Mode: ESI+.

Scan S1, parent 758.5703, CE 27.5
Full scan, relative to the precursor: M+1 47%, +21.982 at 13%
184.0740 = 100.0 = C5H15NO4P+
91.9492 = 5.7
86.0967 = 4.6 = C5H12N+
Call: PC 34:2, C42H80NO8P, [M+H]+; phosphatidylcholine by its class-specific fragments. Sum composition; the individual chains are not resolved. Observed at 14.8 min.

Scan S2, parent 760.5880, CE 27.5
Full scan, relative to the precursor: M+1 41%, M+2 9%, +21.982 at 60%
184.0741 = 100.0 = C5H15NO4P+
91.9485 = 5.2
86.0970 = 4.0 = C5H12N+
Call: [M+H]+ of PC 34:1, C42H82NO8P (rule-based lipid annotation). Only the total of carbons and double bonds is known. Observed at 15.0 min.

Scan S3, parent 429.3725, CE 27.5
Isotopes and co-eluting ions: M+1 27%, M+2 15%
165.0917 = 100.0 = C10H13O2+
429.3725 = 26.6 = C29H49O2+ precursor
163.1124 = 17.6 = C11H15O+
57.0703 = 17.2 = C4H9+
91.9528 = 14.4
177.0918 = 14.1 = C11H13O2+
219.1393 = 10.1 = C14H19O2+
71.0857 = 10.0 = C5H11+
205.1234 = 9.4 = C13H17O2+
191.1085 = 9.0 = C12H15O2+
85.1013 = 8.0 = C6H13+
154.9296 = 7.9
70.0804 = 7.0
Call: The ion is C29H49O2+. Class: Prenol lipids. (p = 0.99). Observed at 15.0 min.
Chance of each structure: 0.12 Cc1c(C)c2c(c(C)c1O)C=CC(C)(CCCC(C)CCCC(C)CCCC(C)C)O2 as [M+H]+ | 0.09 Tocopherylquinone, CC1=C(C)C(=O)C(CCC(C)(O)CCCC(C)CCCC(C)CCCC(C)C)=C(C)C1=O as [M+H-H2O]+ | 0.04 Cc1c(C)c2c(c(C)c1O)CCC(C)(CCCC(C)CCCC(C)CCCC(C)(C)O)O2 as [M+H-H2O]+ | 0.03 13-hydroxy-alpha-tocopherol, Cc1c(C)c2c(c(C)c1O)CCC(C)(CCCC(C)CCCC(C)CCCC(C)CO)O2 as [M+H-H2O]+ | 0.72 something else

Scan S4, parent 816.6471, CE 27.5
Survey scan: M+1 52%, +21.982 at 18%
184.0741 = 100.0 = C5H15NO4P+
185.0776 = 11.5
Call: Fragments are those of a phosphatidylcholine. Mass fits PC 38:1, C46H90NO8P, as [M+H]+. Sum composition; the individual chains are not resolved. Observed at 15.1 min.

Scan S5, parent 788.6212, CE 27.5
184.0741 = 100.0 = C5H15NO4P+
185.0775 = 12.3
Call: Ion C44H87NO8P+, likely [M+H]+ of C44H86NO8P; structure open. Class: Glycerophospholipids. (p = 0.99). Observed at 15.2 min.

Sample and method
Mass spectrometer: Thermo Q Exactive Orbitrap
Study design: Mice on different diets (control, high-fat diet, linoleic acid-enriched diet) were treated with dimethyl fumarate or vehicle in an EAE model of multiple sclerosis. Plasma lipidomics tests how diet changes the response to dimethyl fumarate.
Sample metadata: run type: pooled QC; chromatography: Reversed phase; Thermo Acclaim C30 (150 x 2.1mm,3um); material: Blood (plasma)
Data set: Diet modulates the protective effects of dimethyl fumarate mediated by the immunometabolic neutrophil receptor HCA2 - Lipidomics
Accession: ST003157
